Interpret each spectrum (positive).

{"spectrum_id": "F1", "precursor_charge": "1+", "precursor_mz": 216.1957, "mz": [142.1589, 216.1956, 100.1119], "height": [999, 837, 288], "ion": ["C9H20N+ (C3H6O2 lost)", "C12H26NO2+ precursor", "C6H14N+"]}
-> C12H26NO2+; most likely C12H25NO2 as [M+H]+. No structure assigned. Class: Carboxylic acids and derivatives. (p = 0.99). Elutes at 2.1 min.
Structure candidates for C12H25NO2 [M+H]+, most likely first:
  3-(dibutylamino)-2-methylpropanoic acid, CCCCN(CCCC)CC(C)C(=O)O 0.10
  methyl 3-(dibutylamino)propanoate, CCCCN(CCCC)CCC(=O)OC 0.05
  something else 0.85

{"spectrum_id": "F2", "precursor_charge": "1+", "precursor_mz": 285.0199, "mz": [156.0111, 108.0442, 285.0201, 92.0493, 130.0164, 110.0598], "height": [999, 354, 171, 41, 33, 25], "ion": ["C6H6NO2S+ (*S(=O)(=O)c1ccc(N)cc1)", "C6H6NO+", "C10H10ClN4O2S+ precursor", "C6H6N+ (*c1ccc(N)cc1)", "C4H5ClN3+ (*Nc1ccc(Cl)nn1)", "C6H8NO+"]}
-> Neutral formula C10H9ClN4O2S ([M+H]+); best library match Sulfachloropyridazine, SMILES Nc1ccc(S(=O)(=O)Nc2ccc(Cl)nn2)cc1. Belongs to Benzenoids / Benzene and substituted derivatives. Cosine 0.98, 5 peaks. Elutes at 2.4 min.

{"spectrum_id": "F3", "precursor_charge": "1+", "precursor_mz": 213.1119, "mz": [213.1118, 99.0439, 167.1064, 123.0802, 95.0854, 151.0751, 141.0907, 169.0855, 185.1169, 87.0440, 81.0699, 195.1008, 127.0751, 109.0648], "height": [999, 432, 115, 101, 98, 94, 82, 43, 32, 26, 16, 13, 12, 9], "ion": ["C11H17O4+ precursor", "C5H7O2+", "C10H15O2+ (CH2O2 lost)", "C8H11O+ (C3H6O3 lost)", "C7H11+", "C9H11O2+ (C2H6O2 lost)", "C8H13O2+ (C3H4O2 lost)", "C9H13O3+ (C2H4O lost)", "C10H17O3+ (CO lost)", "C4H7O2+", "", "", "", ""]}
-> The ion is C11H17O4+. (p = 0.99). Elutes at 2.2 min.

{"spectrum_id": "F4", "precursor_charge": "1+", "precursor_mz": 520.3318, "mz": [89.0596, 133.0857, 86.0962, 177.1125, 86.0598, 203.1023, 120.0809, 503.3049, 87.0440, 136.0755, 131.0708, 156.0107, 221.1373, 110.0711, 285.0184, 175.0975, 127.0867, 292.1636, 129.1021, 132.0655, 171.0765, 397.1612, 459.2716, 115.0865, 363.4437, 244.7948, 156.8581, 277.3185], "height": [999, 762, 223, 200, 190, 185, 149, 144, 99, 90, 43, 33, 33, 31, 29, 28, 28, 27, 25, 24, 24, 23, 23, 23, 23, 23, 21, 20], "ion": ["C4H9O2+", "C6H13O3+", "", "C8H17O4+", "", "", "", "C22H47O12+ (NH3 lost)", "C4H7O2+", "", "C6H11O3+", "", "", "", "", "", "", "", "", "", "", "", "", "", "", "", "", ""]}
-> The ion is C22H50NO12+. Class: Organooxygen compounds. (p = 1.00). Elutes at 2.2 min.

{"spectrum_id": "F5", "precursor_charge": "1+", "precursor_mz": 232.1540, "mz": [127.1115, 186.1681, 170.1174, 215.0399, 102.0548, 185.1647, 109.1011, 186.0918, 169.1416, 103.0580, 215.1836, 152.1069, 83.0855, 97.1010], "height": [999, 544, 221, 168, 134, 114, 99, 74, 58, 49, 42, 39, 38, 27], "ion": ["C8H15O+", "", "C9H16NO2+ (C2H6O2 lost)", "", "C4H8NO2+", "", "C8H13+", "", "", "", "", "", "", ""]}
-> The ion is C11H22NO4+. Class: Carboxylic acids and derivatives. (p = 0.99). Elutes at 2.3 min.

{"spectrum_id": "F6", "precursor_charge": "1+", "precursor_mz": 185.1169, "mz": [121.1009, 139.1114, 167.1064, 109.0646, 107.0853, 185.1169, 123.1165, 81.0699, 93.0697, 97.0646, 111.0438, 84.9596, 149.0957], "height": [999, 778, 453, 222, 129, 109, 93, 50, 41, 41, 31, 31, 23], "ion": ["C9H13+ (CH2O2 + H2O lost)", "C9H15O+ (CH2O2 lost)", "C10H15O2+ (H2O lost)", "C7H9O+ (C3H8O2 lost)", "C8H11+ (C2H6O3 lost)", "C10H17O3+ precursor", "C9H15+ (CH2O3 lost)", "C6H9+", "C7H9+ (C3H8O3 lost)", "C6H9O+ (C4H8O2 lost)", "", "", ""]}
-> The ion is C10H17O3+. (p = 1.00). Elutes at 2.4 min.

{"spectrum_id": "F7", "precursor_charge": "1+", "precursor_mz": 254.0587, "mz": [156.0111, 254.0589, 108.0442, 147.0789, 188.0816, 99.0551, 160.0867, 93.0572, 92.0493, 148.0868, 190.0975, 146.0711, 194.0382, 110.0598, 94.0649, 107.0600], "height": [999, 610, 421, 166, 166, 159, 148, 140, 48, 39, 38, 37, 34, 33, 27, 25], "ion": ["C6H6NO2S+ (C4H6N2O lost)", "C10H12N3O3S+ precursor", "C6H6NO+", "C8H9N3+•", "C10H10N3O+ (H2O2S lost)", "C4H7N2O+", "C9H10N3+ (CH2O3S lost)", "C6H7N+•", "C6H6N+", "", "", "", "", "", "", ""]}
-> C10H12N3O3S+; most likely C10H11N3O3S as [M+H]+. No structure assigned. Class: Benzene and substituted derivatives. (p = 1.00). Elutes at 2.4 min.

{"spectrum_id": "F8", "precursor_charge": "1+", "precursor_mz": 228.1591, "mz": [184.1329, 228.1591, 140.1431, 166.1223, 97.1010, 142.0860, 123.1166, 84.0807, 128.0703, 110.0598, 98.0963, 96.0441, 88.0392, 186.1122, 81.0699, 138.1272, 114.0548], "height": [999, 742, 472, 306, 289, 139, 127, 119, 105, 44, 44, 43, 37, 33, 30, 25, 24], "ion": ["C10H18NO2+ (C2H4O lost)", "C12H22NO3+ precursor", "C9H18N+ (C3H4O3 lost)", "C10H16NO+ (C2H6O2 lost)", "C7H13+", "C7H12NO2+ (C5H10O lost)", "C9H15+", "C5H10N+", "C6H10NO2+", "C6H8NO+", "C6H12N+", "C5H6NO+", "", "", "", "", ""]}
-> The ion is C12H22NO3+. (p = 0.99). Elutes at 2.3 min.

{"spectrum_id": "F9", "precursor_charge": "1+", "precursor_mz": 713.3129, "mz": [136.0754, 216.1227, 223.1074, 182.0808, 239.1022, 159.0649, 205.0967, 429.2124, 84.0807, 123.1165, 298.2003, 193.0968, 312.1545, 197.1280, 457.2072, 225.1229, 221.0917, 447.2230, 177.1019, 532.2389, 402.1655, 251.1020, 119.0490, 475.2177, 91.0540, 165.0544, 188.0701, 86.0963], "height": [999, 215, 151, 69, 63, 62, 58, 58, 54, 53, 53, 50, 49, 45, 44, 44, 43, 41, 39, 37, 37, 33, 30, 29, 27, 23, 23, 21], "ion": ["C8H10NO+", "C10H18NO4+", "C11H15N2O3+", "C9H12NO3+", "C11H15N2O4+", "C7H11O4+", "C11H13N2O2+", "", "C5H10N+", "C9H15+", "C16H28NO4+", "C10H13N2O2+", "C14H22N3O5+", "C10H17N2O2+", "", "C11H17N2O3+", "C11H13N2O3+", "", "", "", "", "", "", "", "", "", "", ""]}
-> C34H45N6O11+; most likely C34H44N6O11 as [M+H]+. No structure assigned. Class: Polypeptides. (p = 0.90). Elutes at 2.4 min.
Structure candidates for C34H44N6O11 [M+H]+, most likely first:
  CC(C)CC(NC(=O)C1CCC(=O)N1)C(=O)NC(CO)C(=O)NC(Cc1ccc(O)cc1)C(=O)NCC(=O)NC(Cc1ccc(O)cc1)C(=O)O (in silico) 0.14
  CCC(C)C(NC(=O)C1CCC(=O)N1)C(=O)NC(CO)C(=O)NC(Cc1ccc(O)cc1)C(=O)NCC(=O)NC(Cc1ccc(O)cc1)C(=O)O (in silico) 0.04
  something else 0.82

{"spectrum_id": "F10", "precursor_charge": "1+", "precursor_mz": 109.1010, "mz": [109.1011, 81.0699, 86.0064, 79.0544, 107.0852, 81.0336], "height": [999, 306, 174, 73, 35, 10], "ion": ["C8H13+ precursor", "C6H9+ (C2H4 lost)", "", "C6H7+ (C2H6 lost)", "", ""]}
-> The ion is C8H13+. (p = 1.00). Elutes at 2.1 min.

{"spectrum_id": "F11", "precursor_charge": "1+", "precursor_mz": 227.1387, "mz": [227.1388, 166.1224, 209.1283, 138.1275, 181.1333, 124.0756, 100.1119, 192.1015, 86.0962, 121.1008, 107.0853], "height": [999, 825, 236, 217, 58, 34, 33, 29, 22, 18, 17], "ion": ["C11H19N2O3+ precursor", "C10H16NO+ (CH3NO2 lost)", "C11H17N2O2+ (H2O lost)", "C9H16N+ (C2H3NO3 lost)", "C10H17N2O+ (CH2O2 lost)", "C7H10NO+", "", "", "", "", ""]}
-> C11H19N2O3+; most likely C11H18N2O3 as [M+H]+. No structure assigned. Class: Diazines. (p = 0.98). Elutes at 2.2 min.
Structure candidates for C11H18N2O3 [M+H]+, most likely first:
  CCCCCC1NC(=O)NC(C)=C1C(=O)O 0.23
  CCC1=C(C(=O)O)C(CC(C)C)NC(=O)N1 0.04
  something else 0.73

{"spectrum_id": "F12", "precursor_charge": "1+", "precursor_mz": 183.1013, "mz": [137.0959, 165.0908, 109.1010, 95.0854, 99.0439, 183.1013, 155.1064, 119.0853, 113.9635, 123.0802, 105.0697, 110.0962, 131.9741, 147.0802, 93.0697, 159.9689, 141.9585], "height": [999, 624, 420, 312, 310, 301, 147, 109, 99, 74, 66, 50, 44, 41, 37, 32, 26], "ion": ["C9H13O+ (CH2O2 lost)", "C10H13O2+ (H2O lost)", "C8H13+ (C2H2O3 lost)", "C7H11+ (C3H4O3 lost)", "C5H7O2+ (C5H8O lost)", "C10H15O3+ precursor", "C9H15O2+ (CO lost)", "C9H11+ (CH2O2 + H2O lost)", "", "C8H11O+ (C2H4O2 lost)", "C8H9+ (C2H6O3 lost)", "", "", "C10H11O+ (2 H2O lost)", "", "", ""]}
-> The ion is C10H15O3+. May be an in-source fragment. (p = 1.00). Elutes at 2.4 min.

{"spectrum_id": "F13", "precursor_charge": "1+", "precursor_mz": 305.1585, "mz": [199.0961, 123.0802, 127.0751, 95.0853, 89.0596, 213.1118, 151.0752, 185.1169, 169.0856, 99.0802, 243.1222, 305.1571, 141.0907, 133.0857, 261.1324, 109.0646, 287.1478, 215.1275, 167.1066, 225.1124, 171.1012, 173.0806, 115.0390, 87.0439, 113.0595], "height": [999, 625, 368, 184, 183, 139, 130, 130, 129, 113, 100, 96, 87, 73, 73, 73, 61, 42, 39, 38, 36, 31, 27, 27, 22], "ion": ["C10H15O4+", "C8H11O+", "C7H11O2+", "C7H11+", "C4H9O2+", "C11H17O4+ (C3H8O3 lost)", "C9H11O2+", "C10H17O3+", "C9H13O3+", "C6H11O+", "C12H19O5+ (C2H6O2 lost)", "C14H25O7+ precursor", "C8H13O2+", "C6H13O3+", "C12H21O6+ (C2H4O lost)", "C7H9O+", "C14H23O6+ (H2O lost)", "C11H19O4+ (C3H6O3 lost)", "", "", "", "", "", "", ""]}
-> Best ion formula, uncertain: C14H25O7+. (p = 0.82). Elutes at 2.5 min.

{"spectrum_id": "F14", "precursor_charge": "1+", "precursor_mz": 355.2222, "mz": [355.2220, 293.1849, 233.1643, 295.2004, 161.1321, 267.2059, 252.1587, 275.1746, 190.1585, 337.2113, 133.1008, 81.0698, 207.1851, 90.0548, 105.0696, 147.1165, 204.1378, 119.0852, 164.1430, 195.1850, 118.0496, 277.1899, 91.0540, 249.1956], "height": [999, 477, 152, 129, 59, 50, 43, 41, 31, 26, 23, 22, 22, 19, 17, 17, 16, 14, 14, 13, 13, 11, 11, 11], "ion": ["C18H31N2O5+ precursor", "C16H25N2O3+ (C2H6O2 lost)", "C14H21N2O+", "C16H27N2O3+ (C2H4O2 lost)", "C12H17+", "C15H27N2O2+ (C3H4O3 lost)", "C14H22NO3+", "C16H23N2O2+ (C2H8O3 lost)", "C13H20N+", "C18H29N2O4+ (H2O lost)", "C10H13+", "C6H9+", "C13H23N2+", "", "", "", "", "", "", "", "", "", "", ""]}
-> C18H31N2O5+; most likely C18H30N2O5 as [M+H]+. No structure assigned. (p = 0.96). Elutes at 2.2 min.

{"spectrum_id": "F15", "precursor_charge": "1+", "precursor_mz": 453.3427, "mz": [453.3428, 435.3324, 100.1119, 209.1646, 210.1486, 226.1913, 336.2273, 155.1177, 203.1210, 182.1537, 326.2796, 120.0805, 166.0861, 139.0863, 231.1157, 128.0705, 223.1074, 104.0525, 83.0855, 253.1895, 111.0447, 417.3214, 335.2427, 86.0966, 127.0864, 227.1750, 228.1595, 140.0703], "height": [999, 327, 223, 221, 203, 86, 86, 84, 69, 60, 43, 36, 31, 30, 28, 20, 19, 19, 17, 17, 16, 15, 15, 15, 15, 14, 14, 10], "ion": ["C24H45N4O4+ precursor", "C24H43N4O3+ (H2O lost)", "C6H14N+", "C12H21N2O+", "C12H20NO2+", "C12H24N3O+", "C18H30N3O3+", "C8H15N2O+", "", "C11H20NO+", "C18H36N3O2+", "C8H10N+", "C9H12NO2+", "C7H11N2O+", "C18H15+", "C6H10NO2+", "C11H15N2O3+", "", "C6H11+", "C14H25N2O2+", "C6H7O2+", "C24H41N4O2+ (2 H2O lost)", "C18H31N4O2+", "C5H12N+", "C6H11N2O+", "C12H23N2O2+", "C12H22NO3+", ""]}
-> The ion is C24H45N4O4+. Class: Lactams. (p = 1.00). Elutes at 2.3 min.

{"spectrum_id": "F16", "precursor_charge": "1+", "precursor_mz": 333.2378, "mz": [333.2375, 259.2009, 197.1644, 154.1587, 271.2008, 140.1430, 104.0704, 118.0496, 245.2218, 228.1953, 243.1222, 168.1380, 315.2274, 132.0652, 142.1589, 201.0753, 112.0754, 253.1903, 153.0907, 97.1011, 239.1753, 166.1225, 216.1588, 171.1854], "height": [999, 259, 242, 242, 116, 83, 52, 48, 24, 21, 18, 17, 12, 11, 11, 10, 8, 8, 8, 6, 6, 6, 6, 6], "ion": ["C16H33N2O5+ precursor", "C13H27N2O3+ (C3H6O2 lost)", "C11H21N2O+", "C10H20N+", "C14H27N2O3+ (C2H6O2 lost)", "C9H18N+", "C4H10NO2+", "C4H8NO3+", "C13H29N2O2+ (C3H4O3 lost)", "C13H26NO2+", "", "C10H18NO+", "C16H31N2O4+ (H2O lost)", "C5H10NO3+", "C9H20N+", "", "", "", "", "", "", "", "", ""]}
-> C16H33N2O5+; most likely C16H32N2O5 as [M+H]+. No structure assigned. Class: Carboxylic acids and derivatives. (p = 0.94). Elutes at 2.1 min.

{"spectrum_id": "F17", "precursor_charge": "1+", "precursor_mz": 252.1589, "mz": [252.1589, 147.1166, 119.0853, 118.0496, 190.1223, 91.0541, 105.0697, 163.1115, 81.0700, 145.1010, 208.1331, 106.0497, 206.1170, 149.0959, 109.1012, 79.0544, 116.0704, 88.0393, 133.1006, 129.0799, 136.0601, 93.0698, 234.1489], "height": [999, 783, 393, 210, 174, 154, 154, 114, 70, 55, 49, 42, 33, 32, 30, 29, 28, 25, 23, 19, 17, 17, 16], "ion": ["C14H22NO3+ precursor", "C11H15+", "C9H11+", "C4H8NO3+", "C12H16NO+ (C2H6O2 lost)", "C7H7+", "C8H9+", "C11H15O+ (C3H7NO2 lost)", "C6H9+", "C11H13+", "C12H18NO2+ (C2H4O lost)", "C3H8NO3+", "C12H16NO2+ (C2H6O lost)", "C10H13O+", "", "", "", "", "", "", "", "", ""]}
-> The ion is C14H22NO3+. (p = 0.99). Elutes at 2.5 min.

{"spectrum_id": "F18", "precursor_charge": "1+", "precursor_mz": 290.2071, "mz": [168.1380, 228.1704, 273.1802, 185.1645, 98.0963, 255.1698, 229.1904, 290.2045, 211.1439, 112.0754, 126.0911, 229.1548, 183.1487, 112.1116, 126.1274, 151.1115, 140.1430, 202.1910, 88.0391, 142.1588, 212.1643, 227.1276, 123.1164, 83.0856, 247.2000], "height": [999, 856, 831, 170, 155, 149, 140, 135, 116, 112, 76, 73, 70, 50, 49, 45, 43, 36, 34, 32, 30, 29, 28, 23, 23], "ion": ["C10H18NO+", "C11H22N3O2+ (C2H6O2 lost)", "C13H25N2O4+ (NH3 lost)", "C10H21N2O+", "C6H12N+", "C13H23N2O3+ (H2O + NH3 lost)", "C12H25N2O2+ (CH3NO2 lost)", "C13H28N3O4+ precursor", "C11H19N2O2+ (C2H9NO2 lost)", "C6H10NO+", "C7H12NO+", "C11H21N2O3+ (C2H7NO lost)", "C10H19N2O+", "C7H14N+", "C8H16N+", "C10H15O+", "C9H18N+", "", "", "", "", "", "", "", ""]}
-> The ion is C13H28N3O4+. Class: Carboxylic acids and derivatives. (p = 0.97). Elutes at 2.4 min.

{"spectrum_id": "F19", "precursor_charge": "1+", "precursor_mz": 264.1438, "mz": [247.1173, 89.0596, 133.0857, 113.0595, 159.0650, 229.1067, 201.1118, 111.0803, 159.1165, 129.0910, 218.1538, 93.0697, 203.0915, 115.0387], "height": [999, 563, 535, 180, 168, 150, 121, 49, 46, 40, 40, 36, 22, 22], "ion": ["C11H19O6+ (NH3 lost)", "C4H9O2+", "C6H13O3+", "C6H9O2+", "C7H11O4+", "C11H17O5+ (H2O + NH3 lost)", "C10H17O4+ (CH5NO2 lost)", "C7H11O+", "", "C7H13O2+", "", "", "", ""]}
-> The ion is C11H22NO6+. (p = 0.97). Elutes at 2.1 min.

{"spectrum_id": "F20", "precursor_charge": "1+", "precursor_mz": 201.1117, "mz": [183.1012, 165.0907, 137.0958, 99.0438, 155.1063, 109.1010, 95.0853, 201.1117, 113.0594, 129.0907, 119.0853, 83.0855, 111.0802, 105.0696, 123.0800, 147.0802], "height": [999, 604, 552, 208, 198, 163, 99, 62, 60, 56, 43, 37, 31, 25, 23, 21], "ion": ["C10H15O3+ (H2O lost)", "C10H13O2+ (2 H2O lost)", "C9H13O+ (CH2O2 + H2O lost)", "C5H7O2+", "C9H15O2+ (CH2O2 lost)", "C8H13+ (C2H4O4 lost)", "C7H11+", "C10H17O4+ precursor", "C6H9O2+ (C4H8O2 lost)", "C7H13O2+ (C3H4O2 lost)", "C9H11+ (CH6O4 lost)", "", "", "", "", ""]}
-> C10H17O4+; most likely C10H16O4 as [M+H]+. No structure assigned. (p = 0.96). Elutes at 2.3 min.

{"spectrum_id": "F21", "precursor_charge": "1+", "precursor_mz": 251.1747, "mz": [86.0964, 251.1768, 102.1024, 149.0790, 130.0861, 148.0755, 88.0755, 234.1842, 103.1061, 192.1022, 164.1073, 85.0762, 156.0114, 103.0998, 120.0810, 148.1119, 233.1477, 146.1044, 84.0809], "height": [999, 777, 297, 225, 205, 177, 126, 93, 76, 73, 56, 46, 45, 35, 28, 27, 25, 23, 21], "ion": ["C5H12N+", "C14H23N2O2+ precursor", "", "", "C6H12NO2+", "C9H10NO+", "C4H10NO+", "", "", "", "C10H14NO+ (C4H9NO lost)", "", "", "", "C8H10N+", "", "", "", ""]}
-> [M+H]+ of C14H22N2O2. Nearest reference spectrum Lidocaine-N-Oxide, CC[N+]([O-])(CC)CC(=O)Nc1c(C)cccc1C; the fit is partial, so an isomer is as likely. Compound class: Carboxylic acids and derivatives. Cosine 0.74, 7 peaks. Elutes at 2.2 min.

{"spectrum_id": "F22", "precursor_charge": "1+", "precursor_mz": 262.1643, "mz": [156.1382, 138.1275, 200.1278, 244.1538, 97.1011, 182.1173, 154.1225, 140.1067, 111.1167, 121.1010, 139.1115, 226.1434, 98.0963, 97.0648, 112.1121, 227.1275, 88.0393, 95.0851], "height": [999, 338, 330, 292, 286, 199, 134, 111, 92, 76, 76, 69, 66, 27, 26, 22, 22, 20], "ion": ["C9H18NO+", "C9H16N+", "C10H18NO3+ (C2H6O2 lost)", "C12H22NO4+ (H2O lost)", "C7H13+", "C10H16NO2+ (C2H8O3 lost)", "C9H16NO+", "C8H14NO+", "C8H15+", "C9H13+", "C9H15O+", "C12H20NO3+ (2 H2O lost)", "C6H12N+", "", "", "", "", ""]}
-> The ion is C12H24NO5+. (p = 1.00). Elutes at 2.6 min.

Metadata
Source: Homo sapiens
Acquired on: Q Exactive
Study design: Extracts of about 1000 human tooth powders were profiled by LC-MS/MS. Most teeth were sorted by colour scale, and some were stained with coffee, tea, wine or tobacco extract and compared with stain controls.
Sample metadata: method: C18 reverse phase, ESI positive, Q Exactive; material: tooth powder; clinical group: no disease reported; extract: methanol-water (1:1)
Dataset: phase2 1000 teeth
Keywords: Teeth, Stains
